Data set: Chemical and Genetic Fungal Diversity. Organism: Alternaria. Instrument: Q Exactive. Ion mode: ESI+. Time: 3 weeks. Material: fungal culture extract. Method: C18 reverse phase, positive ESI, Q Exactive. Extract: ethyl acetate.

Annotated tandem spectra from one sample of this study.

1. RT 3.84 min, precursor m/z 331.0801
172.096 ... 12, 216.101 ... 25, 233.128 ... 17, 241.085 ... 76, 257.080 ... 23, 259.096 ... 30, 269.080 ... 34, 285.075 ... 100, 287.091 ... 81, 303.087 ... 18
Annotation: Ion formula C17H15O7+; adduct and structure open. Confidence 1.00.
Annotated peaks: m/z 241.085 C15H13O3+ (C2H2O4 lost); m/z 257.080 C15H13O4+ (C2H2O3 lost); m/z 259.096 C15H15O4+ (C2O3 lost); m/z 269.080 C16H13O4+ (CH2O3 lost); m/z 285.075 C16H13O5+ (CH2O2 lost); m/z 287.091 C16H15O5+ (CO2 lost)

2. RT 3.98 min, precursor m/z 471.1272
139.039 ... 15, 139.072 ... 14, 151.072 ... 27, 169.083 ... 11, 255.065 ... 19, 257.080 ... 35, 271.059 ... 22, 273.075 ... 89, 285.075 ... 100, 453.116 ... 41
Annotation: Ion formula C24H23O10+; adduct and structure open. Confidence 0.90.
Annotated peaks: m/z 139.039 C7H7O3+; m/z 255.065 C15H11O4+; m/z 257.080 C15H13O4+; m/z 271.059 C15H11O5+; m/z 273.075 C15H13O5+; m/z 285.075 C16H13O5+; m/z 453.116 C24H21O9+ (H2O lost)

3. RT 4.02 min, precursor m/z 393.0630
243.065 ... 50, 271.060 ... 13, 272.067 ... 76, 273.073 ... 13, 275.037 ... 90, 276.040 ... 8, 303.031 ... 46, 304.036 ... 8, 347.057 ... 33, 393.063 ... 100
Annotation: C18H17O8S+; most likely C18H16O8S as [M+H]+. No structure assigned. Confidence 0.96.
Annotated peaks: m/z 243.065 C14H11O4+; m/z 271.060 C15H11O5+; m/z 272.067 C15H12O5+•; m/z 275.037 C14H11O4S+; m/z 303.031 C15H11O5S+ (C3H6O3 lost); m/z 347.057 C17H15O6S+ (CH2O2 lost); m/z 393.063 C18H17O8S+ (precursor)

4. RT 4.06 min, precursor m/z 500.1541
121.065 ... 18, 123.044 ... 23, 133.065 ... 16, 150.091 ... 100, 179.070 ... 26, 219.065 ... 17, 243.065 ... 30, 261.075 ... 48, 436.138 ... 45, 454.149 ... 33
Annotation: Ion formula C25H26NO10+; adduct and structure open. Likely class: Carboxylic acids and derivatives. Confidence 1.00.
Annotated peaks: m/z 121.065 C8H9O+; m/z 123.044 C7H7O2+; m/z 133.065 C9H9O+; m/z 150.091 C9H12NO+; m/z 179.070 C10H11O3+; m/z 219.065 C12H11O4+; m/z 243.065 C14H11O4+; m/z 261.075 C14H13O5+; m/z 436.138 C24H22NO7+ (CH2O2 + H2O lost); m/z 454.149 C24H24NO8+ (CH2O2 lost)

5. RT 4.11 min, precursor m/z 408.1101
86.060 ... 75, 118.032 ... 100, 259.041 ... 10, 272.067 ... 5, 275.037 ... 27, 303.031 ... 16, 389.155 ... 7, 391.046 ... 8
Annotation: Best ion formula, uncertain: C19H22NO7S+. Confidence 0.83.
Annotated peaks: m/z 86.060 C4H8NO+; m/z 118.032 C4H8NOS+; m/z 259.041 C14H11O3S+; m/z 275.037 C14H11O4S+; m/z 303.031 C15H11O5S+

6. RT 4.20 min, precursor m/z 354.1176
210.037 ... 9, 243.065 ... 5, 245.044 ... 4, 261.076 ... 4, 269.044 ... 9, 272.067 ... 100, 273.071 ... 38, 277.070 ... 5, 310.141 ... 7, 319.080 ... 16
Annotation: C16H20NO8+; most likely C16H16O8 as [M+NH4]+. No structure assigned. Confidence 0.99.
Annotated peaks: m/z 243.065 C14H11O4+; m/z 245.044 C13H9O5+; m/z 261.076 C14H13O5+ (C2H7NO3 lost); m/z 269.044 C15H9O5+ (CH11NO3 lost); m/z 272.067 C15H12O5+•; m/z 277.070 C14H13O6+ (C2H7NO2 lost); m/z 319.080 C16H15O7+ (H2O + NH3 lost)

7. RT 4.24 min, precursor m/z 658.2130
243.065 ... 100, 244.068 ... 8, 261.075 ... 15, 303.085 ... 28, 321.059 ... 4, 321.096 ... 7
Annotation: Ion formula C32H36NO14+; adduct and structure open. This ion alone may not settle the call. Confidence 0.91.
Annotated peaks: m/z 243.065 C14H11O4+; m/z 261.075 C14H13O5+; m/z 303.085 C16H15O6+; m/z 321.059 C15H13O8+; m/z 321.096 C16H17O7+

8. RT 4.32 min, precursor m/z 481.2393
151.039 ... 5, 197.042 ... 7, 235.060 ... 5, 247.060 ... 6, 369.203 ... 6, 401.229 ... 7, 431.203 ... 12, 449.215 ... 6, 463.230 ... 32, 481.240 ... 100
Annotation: C23H38NaO9+; most likely C23H38O9 as [M+Na]+. No structure assigned. Confidence 0.90.
Annotated peaks: m/z 151.039 C8H7O3+; m/z 197.042 C7H10NaO5+; m/z 235.060 C12H11O5+; m/z 247.060 C13H11O5+; m/z 401.229 C22H34NaO5+ (CH4O4 lost); m/z 449.215 C22H34NaO8+ (CH4O lost); m/z 463.230 C23H36NaO8+ (H2O lost); m/z 481.240 C23H38NaO9+ (precursor)

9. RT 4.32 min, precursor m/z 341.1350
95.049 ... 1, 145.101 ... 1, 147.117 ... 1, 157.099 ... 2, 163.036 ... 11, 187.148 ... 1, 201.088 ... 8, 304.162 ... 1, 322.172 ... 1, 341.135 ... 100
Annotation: C18H22NaO5+; most likely C18H22O5 as [M+Na]+. No structure assigned. Confidence 0.91.
Annotated peaks: m/z 95.049 C6H7O+; m/z 145.101 C11H13+; m/z 147.117 C11H15+; m/z 163.036 C7H8NaO3+; m/z 187.148 C14H19+; m/z 201.088 C11H14NaO2+; m/z 341.135 C18H22NaO5+ (precursor)

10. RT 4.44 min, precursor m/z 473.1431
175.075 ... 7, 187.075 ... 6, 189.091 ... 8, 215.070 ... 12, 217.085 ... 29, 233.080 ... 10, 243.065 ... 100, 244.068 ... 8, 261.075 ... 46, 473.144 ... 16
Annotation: Level 4: C24H25O10+.
Annotated peaks: m/z 175.075 C11H11O2+; m/z 187.075 C12H11O2+; m/z 189.091 C12H13O2+; m/z 215.070 C13H11O3+; m/z 217.085 C13H13O3+; m/z 233.080 C13H13O4+; m/z 243.065 C14H11O4+; m/z 261.075 C14H13O5+; m/z 473.144 C24H25O10+ (precursor)

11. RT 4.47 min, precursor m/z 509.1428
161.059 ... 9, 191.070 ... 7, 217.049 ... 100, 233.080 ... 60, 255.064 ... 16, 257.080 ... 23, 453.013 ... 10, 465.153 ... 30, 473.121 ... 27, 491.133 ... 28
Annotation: Best ion formula, uncertain: C27H25O10+. Confidence 0.59.
Annotated peaks: m/z 161.059 C10H9O2+; m/z 191.070 C11H11O3+; m/z 217.049 C12H9O4+; m/z 233.080 C13H13O4+; m/z 255.064 C15H11O4+; m/z 257.080 C15H13O4+; m/z 465.153 C26H25O8+ (CO2 lost); m/z 473.121 C27H21O8+ (2 H2O lost); m/z 491.133 C27H23O9+ (H2O lost)

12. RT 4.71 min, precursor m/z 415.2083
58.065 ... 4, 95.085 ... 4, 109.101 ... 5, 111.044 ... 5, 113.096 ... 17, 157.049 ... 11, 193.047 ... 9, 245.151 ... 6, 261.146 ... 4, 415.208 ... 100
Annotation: Ion formula C22H32NaO6+; adduct and structure open. Confidence 0.91.
Annotated peaks: m/z 95.085 C7H11+; m/z 109.101 C8H13+; m/z 111.044 C6H7O2+; m/z 113.096 C7H13O+; m/z 157.049 C7H9O4+; m/z 193.047 C8H10NaO4+; m/z 245.151 C14H22NaO2+; m/z 261.146 C14H22NaO3+; m/z 415.208 C22H32NaO6+ (precursor)

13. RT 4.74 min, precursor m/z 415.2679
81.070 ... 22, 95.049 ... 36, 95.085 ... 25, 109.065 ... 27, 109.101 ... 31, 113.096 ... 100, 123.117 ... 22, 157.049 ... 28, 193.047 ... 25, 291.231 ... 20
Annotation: Best ion formula, uncertain: C22H39O7+. Confidence 0.75.
Annotated peaks: m/z 81.070 C6H9+; m/z 95.049 C6H7O+; m/z 95.085 C7H11+; m/z 109.065 C7H9O+; m/z 109.101 C8H13+; m/z 113.096 C7H13O+; m/z 123.117 C9H15+; m/z 157.049 C7H9O4+; m/z 291.231 C19H31O2+

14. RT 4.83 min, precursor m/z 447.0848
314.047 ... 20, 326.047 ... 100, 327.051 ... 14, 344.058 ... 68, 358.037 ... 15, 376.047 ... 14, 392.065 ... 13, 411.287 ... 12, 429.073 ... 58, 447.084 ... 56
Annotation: C20H19N2O8S+; most likely C20H18N2O8S as [M+H]+. No structure assigned. Confidence 0.98.
Annotated peaks: m/z 314.047 C16H12NO4S+; m/z 326.047 C17H12NO4S+; m/z 344.058 C17H14NO5S+; m/z 358.037 C17H12NO6S+ (C3H7NO2 lost); m/z 376.047 C17H14NO7S+ (C3H5NO lost); m/z 392.065 C17H16N2O7S+•; m/z 429.073 C20H17N2O7S+ (H2O lost); m/z 447.084 C20H19N2O8S+ (precursor)

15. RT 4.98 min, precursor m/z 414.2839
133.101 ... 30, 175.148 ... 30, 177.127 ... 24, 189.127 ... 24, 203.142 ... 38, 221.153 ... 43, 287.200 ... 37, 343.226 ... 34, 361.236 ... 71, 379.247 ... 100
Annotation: C22H40NO6+; most likely C22H36O6 as [M+NH4]+. No structure assigned. Confidence 0.95.
Annotated peaks: m/z 133.101 C10H13+; m/z 175.148 C13H19+; m/z 177.127 C12H17O+; m/z 189.127 C13H17O+; m/z 203.142 C14H19O+; m/z 221.153 C14H21O2+; m/z 287.200 C19H27O2+; m/z 343.226 C22H31O3+ (H9NO3 lost); m/z 361.236 C22H33O4+ (2 H2O + NH3 lost); m/z 379.247 C22H35O5+ (H2O + NH3 lost)

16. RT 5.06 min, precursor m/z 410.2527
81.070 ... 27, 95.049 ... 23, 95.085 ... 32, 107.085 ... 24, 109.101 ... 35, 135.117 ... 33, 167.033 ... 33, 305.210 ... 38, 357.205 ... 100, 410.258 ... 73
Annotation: C22H36NO6+; most likely C22H32O6 as [M+NH4]+. No structure assigned. Likely class: Prenol lipids. Confidence 0.95.
Annotated peaks: m/z 81.070 C6H9+; m/z 95.049 C6H7O+; m/z 95.085 C7H11+; m/z 107.085 C8H11+; m/z 109.101 C8H13+; m/z 135.117 C10H15+; m/z 167.033 C8H7O4+; m/z 305.210 C19H29O3+; m/z 357.205 C22H29O4+ (2 H2O + NH3 lost)

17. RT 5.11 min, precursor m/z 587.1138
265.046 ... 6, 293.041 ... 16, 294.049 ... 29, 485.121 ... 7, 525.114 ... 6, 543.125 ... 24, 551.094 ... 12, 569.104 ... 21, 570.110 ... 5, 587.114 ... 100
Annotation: C29H24NaO12+; most likely C29H24O12 as [M+Na]+. No structure assigned. Confidence 0.92.
Annotated peaks: m/z 265.046 C14H10NaO4+; m/z 293.041 C15H10NaO5+; m/z 294.049 C15H11NaO5+•; m/z 525.114 C28H22NaO9+ (CH2O3 lost); m/z 543.125 C28H24NaO10+ (CO2 lost); m/z 569.104 C29H22NaO11+ (H2O lost); m/z 587.114 C29H24NaO12+ (precursor)

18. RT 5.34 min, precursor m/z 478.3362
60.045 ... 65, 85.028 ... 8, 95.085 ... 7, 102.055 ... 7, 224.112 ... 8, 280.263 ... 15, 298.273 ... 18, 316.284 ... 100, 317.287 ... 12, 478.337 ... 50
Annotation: Ion formula C24H48NO8+; adduct and structure open. Confidence 0.96.
Annotated peaks: m/z 60.045 C2H6NO+; m/z 85.028 C4H5O2+; m/z 95.085 C7H11+; m/z 102.055 C4H8NO2+; m/z 224.112 C8H18NO6+; m/z 280.263 C18H34NO+; m/z 298.273 C18H36NO2+; m/z 316.284 C18H38NO3+; m/z 478.337 C24H48NO8+ (precursor)

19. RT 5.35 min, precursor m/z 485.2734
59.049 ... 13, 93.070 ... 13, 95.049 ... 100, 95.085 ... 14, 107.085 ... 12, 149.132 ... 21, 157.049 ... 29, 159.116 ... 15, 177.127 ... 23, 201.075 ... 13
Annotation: Ion formula C25H41O9+; adduct and structure open. Confidence 0.94.
Annotated peaks: m/z 59.049 C3H7O+; m/z 93.070 C7H9+; m/z 95.049 C6H7O+; m/z 95.085 C7H11+; m/z 107.085 C8H11+; m/z 149.132 C11H17+; m/z 157.049 C7H9O4+; m/z 159.116 C12H15+; m/z 177.127 C12H17O+; m/z 201.075 C9H13O5+

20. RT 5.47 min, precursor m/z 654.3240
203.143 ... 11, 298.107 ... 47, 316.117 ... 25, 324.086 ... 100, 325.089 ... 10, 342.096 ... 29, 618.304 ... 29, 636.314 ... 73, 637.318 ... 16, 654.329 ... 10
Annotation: C36H48NO10+; most likely C36H47NO10 as [M+H]+. No structure assigned. Confidence 0.96.
Annotated peaks: m/z 203.143 C14H19O+; m/z 298.107 C17H16NO4+; m/z 316.117 C17H18NO5+; m/z 324.086 C18H14NO5+; m/z 342.096 C18H16NO6+; m/z 618.304 C36H44NO8+ (2 H2O lost); m/z 636.314 C36H46NO9+ (H2O lost); m/z 654.329 C36H48NO10+ (precursor)

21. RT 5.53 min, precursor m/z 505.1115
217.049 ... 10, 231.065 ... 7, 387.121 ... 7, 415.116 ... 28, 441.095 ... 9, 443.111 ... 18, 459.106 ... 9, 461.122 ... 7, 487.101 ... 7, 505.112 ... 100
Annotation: Ion formula C27H21O10+; adduct and structure open. Confidence 0.97.
Annotated peaks: m/z 217.049 C12H9O4+; m/z 231.065 C13H11O4+; m/z 387.121 C24H19O5+; m/z 415.116 C25H19O6+ (C2H2O4 lost); m/z 441.095 C26H17O7+ (CH2O2 + H2O lost); m/z 443.111 C26H19O7+ (CH2O3 lost); m/z 459.106 C26H19O8+ (CH2O2 lost); m/z 461.122 C26H21O8+ (CO2 lost); m/z 487.101 C27H19O9+ (H2O lost); m/z 505.112 C27H21O10+ (precursor)

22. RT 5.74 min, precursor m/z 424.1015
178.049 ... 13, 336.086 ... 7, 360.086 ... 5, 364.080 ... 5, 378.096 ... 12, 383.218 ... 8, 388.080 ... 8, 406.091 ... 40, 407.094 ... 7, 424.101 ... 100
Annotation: C22H18NO8+; most likely C22H17NO8 as [M+H]+. No structure assigned. Confidence 0.94.
Annotated peaks: m/z 178.049 C9H8NO3+; m/z 336.086 C19H14NO5+ (C3H4O3 lost); m/z 360.086 C21H14NO5+ (CH2O2 + H2O lost); m/z 364.080 C20H14NO6+ (C2H4O2 lost); m/z 378.096 C21H16NO6+ (CH2O2 lost); m/z 388.080 C22H14NO6+ (2 H2O lost); m/z 406.091 C22H16NO7+ (H2O lost); m/z 424.101 C22H18NO8+ (precursor)

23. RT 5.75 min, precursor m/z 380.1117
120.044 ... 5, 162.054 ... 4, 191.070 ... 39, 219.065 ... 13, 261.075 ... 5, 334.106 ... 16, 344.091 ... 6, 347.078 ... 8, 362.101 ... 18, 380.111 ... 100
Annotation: C21H18NO6+; most likely C21H17NO6 as [M+H]+. No structure assigned. Confidence 0.91.
Annotated peaks: m/z 120.044 C7H6NO+; m/z 162.054 C9H8NO2+; m/z 191.070 C11H11O3+; m/z 219.065 C12H11O4+; m/z 261.075 C14H13O5+; m/z 334.106 C20H16NO4+ (CH2O2 lost); m/z 344.091 C21H14NO4+ (2 H2O lost); m/z 347.078 C20H13NO5+•; m/z 362.101 C21H16NO5+ (H2O lost); m/z 380.111 C21H18NO6+ (precursor)

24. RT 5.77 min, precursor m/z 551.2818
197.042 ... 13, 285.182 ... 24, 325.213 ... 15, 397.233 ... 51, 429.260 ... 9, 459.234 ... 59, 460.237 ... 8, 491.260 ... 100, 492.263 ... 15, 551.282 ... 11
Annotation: C27H44NaO10+; most likely C27H44O10 as [M+Na]+. No structure assigned. Confidence 0.92.
Annotated peaks: m/z 197.042 C7H10NaO5+; m/z 285.182 C17H26NaO2+; m/z 325.213 C20H30NaO2+; m/z 397.233 C23H34NaO4+; m/z 429.260 C24H38NaO5+; m/z 459.234 C24H36NaO7+ (C3H8O3 lost); m/z 491.260 C25H40NaO8+ (C2H4O2 lost); m/z 551.282 C27H44NaO10+ (precursor)

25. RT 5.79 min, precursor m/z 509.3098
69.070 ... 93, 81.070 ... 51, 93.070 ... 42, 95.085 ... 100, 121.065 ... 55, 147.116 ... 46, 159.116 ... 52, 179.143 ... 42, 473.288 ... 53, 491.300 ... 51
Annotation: Ion formula C28H45O8+; adduct and structure open. Confidence 1.00.
Annotated peaks: m/z 69.070 C5H9+; m/z 81.070 C6H9+; m/z 93.070 C7H9+; m/z 95.085 C7H11+; m/z 121.065 C8H9O+; m/z 147.116 C11H15+; m/z 159.116 C12H15+; m/z 179.143 C12H19O+; m/z 473.288 C28H41O6+ (2 H2O lost); m/z 491.300 C28H43O7+ (H2O lost)

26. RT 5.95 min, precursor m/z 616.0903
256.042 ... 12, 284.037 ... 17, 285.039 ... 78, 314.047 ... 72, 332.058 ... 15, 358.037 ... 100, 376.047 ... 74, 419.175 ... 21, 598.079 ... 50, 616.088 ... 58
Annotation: Formula only (level 4): ion C25H21F3NO14+; adduct uncertain.
Annotated peaks: m/z 285.039 C15H9O6+; m/z 598.079 C25H19F3NO13+ (H2O lost); m/z 616.088 C25H21F3NO14+ (precursor)

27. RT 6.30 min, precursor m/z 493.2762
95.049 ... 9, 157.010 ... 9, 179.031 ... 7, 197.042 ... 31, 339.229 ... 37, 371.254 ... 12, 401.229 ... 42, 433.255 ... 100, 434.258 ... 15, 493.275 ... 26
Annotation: C25H42NaO8+; most likely C25H42O8 as [M+Na]+. No structure assigned. Confidence 0.97.
Annotated peaks: m/z 95.049 C6H7O+; m/z 157.010 C4H6NaO5+; m/z 179.031 C7H8NaO4+; m/z 197.042 C7H10NaO5+; m/z 339.229 C21H32NaO2+; m/z 371.254 C22H36NaO3+; m/z 401.229 C22H34NaO5+ (C3H8O3 lost); m/z 433.255 C23H38NaO6+ (C2H4O2 lost); m/z 493.275 C25H42NaO8+ (precursor)

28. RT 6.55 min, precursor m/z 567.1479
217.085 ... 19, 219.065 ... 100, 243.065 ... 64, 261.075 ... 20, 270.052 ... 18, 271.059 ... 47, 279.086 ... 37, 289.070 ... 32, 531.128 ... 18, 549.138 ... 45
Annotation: Ion formula C29H27O12+; adduct and structure open. Confidence 0.94.
Annotated peaks: m/z 217.085 C13H13O3+; m/z 219.065 C12H11O4+; m/z 243.065 C14H11O4+; m/z 261.075 C14H13O5+; m/z 270.052 C15H10O5+•; m/z 271.059 C15H11O5+; m/z 279.086 C14H15O6+; m/z 289.070 C15H13O6+; m/z 531.128 C29H23O10+ (2 H2O lost); m/z 549.138 C29H25O11+ (H2O lost)

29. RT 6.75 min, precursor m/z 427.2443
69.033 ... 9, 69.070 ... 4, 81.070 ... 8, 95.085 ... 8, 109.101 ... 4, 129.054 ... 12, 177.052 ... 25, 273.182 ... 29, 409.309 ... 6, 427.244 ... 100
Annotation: C24H36NaO5+; most likely C24H36O5 as [M+Na]+. No structure assigned. Confidence 0.95.
Annotated peaks: m/z 69.033 C4H5O+; m/z 69.070 C5H9+; m/z 81.070 C6H9+; m/z 95.085 C7H11+; m/z 109.101 C8H13+; m/z 129.054 C6H9O3+; m/z 177.052 C8H10NaO3+; m/z 273.182 C16H26NaO2+; m/z 427.244 C24H36NaO5+ (precursor)

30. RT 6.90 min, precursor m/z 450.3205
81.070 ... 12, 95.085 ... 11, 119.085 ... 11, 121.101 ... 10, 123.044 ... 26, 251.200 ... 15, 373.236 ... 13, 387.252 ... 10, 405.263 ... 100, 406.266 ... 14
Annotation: C26H44NO5+; most likely C26H40O5 as [M+NH4]+. No structure assigned. Confidence 0.95.
Annotated peaks: m/z 81.070 C6H9+; m/z 95.085 C7H11+; m/z 119.085 C9H11+; m/z 123.044 C7H7O2+; m/z 251.200 C16H27O2+; m/z 373.236 C23H33O4+ (C3H11NO lost); m/z 387.252 C24H35O4+ (C2H9NO lost); m/z 405.263 C24H37O5+ (C2H7N lost)
